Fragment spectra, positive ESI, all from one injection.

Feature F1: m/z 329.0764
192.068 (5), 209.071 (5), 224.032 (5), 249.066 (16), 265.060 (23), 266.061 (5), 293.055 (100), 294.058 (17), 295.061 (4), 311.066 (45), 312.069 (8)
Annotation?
Likely formula C16H12N2O6 ([M+H]+, ion C16H13N2O6+). Estimated probability 0.98. Retention time: 1.2 min.
Structure candidates for C16H12N2O6 [M+H]+, most likely first: Actinocin, Cc1c2oc3c(C)ccc(C(=O)O)c3nc-2c(C(=O)O)c(N)c1=O (11%); other (89%)
Fragment ions: 209.071: C13H9N2O+; 249.066: C15H9N2O2+; 265.060: C15H9N2O3+; 293.055: C16H9N2O4+; 311.066: C16H11N2O5+

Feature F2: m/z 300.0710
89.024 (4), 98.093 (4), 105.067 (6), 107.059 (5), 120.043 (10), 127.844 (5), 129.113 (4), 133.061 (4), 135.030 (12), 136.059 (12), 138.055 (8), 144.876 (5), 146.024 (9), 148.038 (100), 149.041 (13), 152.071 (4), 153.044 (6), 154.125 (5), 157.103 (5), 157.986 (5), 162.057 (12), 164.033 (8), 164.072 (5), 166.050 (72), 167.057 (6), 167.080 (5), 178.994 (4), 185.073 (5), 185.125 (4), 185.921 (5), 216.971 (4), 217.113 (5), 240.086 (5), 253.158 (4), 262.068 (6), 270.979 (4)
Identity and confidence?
Likely formula C12H13NO8 ([M+H]+, ion C12H14NO8+). Estimated probability 0.95. Retention time: 1.3 min.
Fragment ions: 120.043: C7H6NO+; 135.030: C7H5NO2+•; 136.059: C4H10NO4+; 138.055: C7H8NO2+; 148.038: C8H6NO2+; 152.071: C8H10NO2+; 164.033: C8H6NO3+; 166.050: C8H8NO3+

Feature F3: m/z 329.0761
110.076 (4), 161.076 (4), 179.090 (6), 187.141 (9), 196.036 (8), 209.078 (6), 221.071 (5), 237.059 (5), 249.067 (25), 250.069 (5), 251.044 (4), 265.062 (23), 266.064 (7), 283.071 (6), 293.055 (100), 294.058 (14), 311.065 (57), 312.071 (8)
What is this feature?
Likely formula C16H12N2O6 ([M+H]+, ion C16H13N2O6+). Estimated probability 0.94. Retention time: 1.7 min.
Structure candidates for C16H12N2O6 [M+H]+, most likely first: Actinocin, Cc1c2oc3c(C)ccc(C(=O)O)c3nc-2c(C(=O)O)c(N)c1=O (11%); other (89%)
Fragment ions: 221.071: C14H9N2O+; 283.071: C15H11N2O4+; 293.055: C16H9N2O4+; 311.065: C16H11N2O5+

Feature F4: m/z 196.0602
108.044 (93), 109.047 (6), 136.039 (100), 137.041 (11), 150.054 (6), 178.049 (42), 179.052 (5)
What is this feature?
C9H9NO4, [M+H]+: N-Acetyl Mesalazine or an isomer (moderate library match). C(C)(=O)Nc1ccc(O)c(C(=O)O)c1. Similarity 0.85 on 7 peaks. Retention time: 1.8 min.
Fragment ions: 108.044: C6H6NO+; 136.039: C7H6NO2+; 150.054: C8H8NO2+; 178.049: C9H8NO3+

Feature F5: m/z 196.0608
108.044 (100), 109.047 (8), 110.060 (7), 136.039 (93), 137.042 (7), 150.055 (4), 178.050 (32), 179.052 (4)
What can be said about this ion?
[M+H]+ of C9H9NO4. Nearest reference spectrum N-Acetyl Mesalazine, CC(=O)Nc1ccc(O)c(C(=O)O)c1; the fit is partial, so an isomer is as likely. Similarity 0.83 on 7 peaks. Retention time: 1.9 min.
Fragment ions: 108.044: C6H6NO+; 110.060: C6H8NO+; 136.039: C7H6NO2+; 150.055: C8H8NO2+; 178.050: C9H8NO3+

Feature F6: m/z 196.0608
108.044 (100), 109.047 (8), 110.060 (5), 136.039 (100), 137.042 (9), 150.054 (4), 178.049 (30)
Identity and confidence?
Tentative: N-Acetyl Mesalazine (C9H9NO4, [M+H]+), CC(=O)Nc1ccc(O)c(C(=O)O)c1, or a close isomer. Belongs to Benzene and substituted derivatives. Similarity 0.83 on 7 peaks. Retention time: 1.9 min.
Fragment ions: 108.044: C6H6NO+; 110.060: C6H8NO+; 136.039: C7H6NO2+; 150.054: C8H8NO2+; 178.049: C9H8NO3+

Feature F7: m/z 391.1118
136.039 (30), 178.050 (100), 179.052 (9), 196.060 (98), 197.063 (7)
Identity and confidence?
The ion is C18H19N2O8+. Class: Benzene and substituted derivatives. Estimated probability 1.00. Retention time: 2.1 min.
Fragment ions: 136.039: C7H6NO2+; 178.050: C9H8NO3+; 196.060: C9H10NO4+

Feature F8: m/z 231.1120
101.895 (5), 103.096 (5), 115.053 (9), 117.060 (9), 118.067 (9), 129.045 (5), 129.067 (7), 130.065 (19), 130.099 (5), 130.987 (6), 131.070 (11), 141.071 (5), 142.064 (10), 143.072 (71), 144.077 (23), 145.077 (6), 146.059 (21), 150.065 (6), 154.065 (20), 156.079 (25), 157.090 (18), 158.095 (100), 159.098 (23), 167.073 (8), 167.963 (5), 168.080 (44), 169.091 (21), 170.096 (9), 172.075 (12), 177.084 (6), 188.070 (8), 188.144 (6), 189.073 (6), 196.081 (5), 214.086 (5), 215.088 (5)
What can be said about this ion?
Level 3: C13H14N2O2 | [M+H]+ | Tetrahydroharman-3-carboxylic acid or isomer | C(=O)(O)C1Cc2c([nH]c3ccccc23)C(C)N1. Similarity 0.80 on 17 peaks. Retention time: 2.2 min.
Fragment ions: 130.065: C9H8N+; 142.064: C10H8N+; 143.072: C10H9N+•; 146.059: C9H8NO+; 154.065: C11H8N+; 156.079: C11H10N+; 158.095: C11H12N+; 168.080: C12H10N+; 188.070: C11H10NO2+; 214.086: C13H12NO2+

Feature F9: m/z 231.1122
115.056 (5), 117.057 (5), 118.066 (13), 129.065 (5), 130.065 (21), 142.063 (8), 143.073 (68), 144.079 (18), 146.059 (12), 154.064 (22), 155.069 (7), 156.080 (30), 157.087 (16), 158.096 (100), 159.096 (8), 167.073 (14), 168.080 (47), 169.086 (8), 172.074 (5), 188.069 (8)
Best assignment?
Tetrahydroharman-3-carboxylic acid, C13H14N2O2, [M+H]+, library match (level 2). SMILES CC1NC(C(=O)O)Cc2c1[nH]c1ccccc21. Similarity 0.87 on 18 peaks. Retention time: 2.3 min.
Fragment ions: 129.065: C5H9N2O2+; 130.065: C9H8N+ indolylmethyl (quinolinium); 143.073: C10H9N+•; 146.059: C9H8NO+; 154.064: C11H8N+; 156.080: C11H10N+; 157.087: C11H11N+•; 158.096: C11H12N+; 167.073: C12H9N+•; 168.080: C12H10N+

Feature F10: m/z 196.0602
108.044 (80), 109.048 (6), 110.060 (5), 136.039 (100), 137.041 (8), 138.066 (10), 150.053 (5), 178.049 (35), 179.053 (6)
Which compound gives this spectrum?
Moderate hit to N-Acetyl Mesalazine, CC(=O)Nc1ccc(O)c(C(=O)O)c1; C9H9NO4 as [M+H]+. The formula is firmer than the structure. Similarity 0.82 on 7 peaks. Retention time: 2.4 min.
Fragment ions: 108.044: C6H6NO+; 110.060: C6H8NO+; 136.039: C7H6NO2+; 150.053: C8H8NO2+; 178.049: C9H8NO3+

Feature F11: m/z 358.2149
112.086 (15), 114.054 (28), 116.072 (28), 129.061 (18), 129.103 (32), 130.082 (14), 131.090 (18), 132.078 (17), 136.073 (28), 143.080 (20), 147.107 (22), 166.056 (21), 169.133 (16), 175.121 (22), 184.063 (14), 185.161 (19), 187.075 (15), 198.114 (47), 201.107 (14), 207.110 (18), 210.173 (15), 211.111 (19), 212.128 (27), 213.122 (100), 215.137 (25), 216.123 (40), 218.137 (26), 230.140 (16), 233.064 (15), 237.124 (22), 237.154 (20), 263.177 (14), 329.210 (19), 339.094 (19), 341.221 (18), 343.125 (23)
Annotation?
Not annotated. Retention time: 2.7 min.

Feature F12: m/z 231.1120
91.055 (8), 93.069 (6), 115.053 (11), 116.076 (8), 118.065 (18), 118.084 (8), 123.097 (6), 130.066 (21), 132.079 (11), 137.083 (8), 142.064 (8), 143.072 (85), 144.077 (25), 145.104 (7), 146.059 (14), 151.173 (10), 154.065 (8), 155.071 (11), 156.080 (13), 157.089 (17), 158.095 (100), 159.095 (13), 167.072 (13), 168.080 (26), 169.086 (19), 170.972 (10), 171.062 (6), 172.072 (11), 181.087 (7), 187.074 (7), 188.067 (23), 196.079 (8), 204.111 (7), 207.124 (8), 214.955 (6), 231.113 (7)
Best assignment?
C13H14N2O2, [M+H]+: Tetrahydroharman-3-carboxylic acid or an isomer (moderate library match). CC1NC(C(=O)O)Cc2c1[nH]c1ccccc21. (Alkaloids and derivatives / Harmala alkaloids). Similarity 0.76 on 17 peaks. Retention time: 2.7 min.
Fragment ions: 91.055: C7H7+; 115.053: C9H7+; 118.065: C8H8N+; 142.064: C10H8N+; 143.072: C10H9N+•; 146.059: C9H8NO+; 154.065: C11H8N+; 155.071: C11H9N+•; 156.080: C11H10N+; 157.089: C11H11N+•; 158.095: C11H12N+; 167.072: C12H9N+•; 168.080: C12H10N+; 231.113: C13H15N2O2+ (precursor)

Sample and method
Listed for the study as a whole: Homo sapiens, Rattus norvegicus
MS platform: maXis
Preparation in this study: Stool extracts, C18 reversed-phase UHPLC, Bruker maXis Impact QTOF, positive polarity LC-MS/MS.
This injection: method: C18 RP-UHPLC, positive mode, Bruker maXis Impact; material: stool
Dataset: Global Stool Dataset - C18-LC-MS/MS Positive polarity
Tags: Stool
Accession: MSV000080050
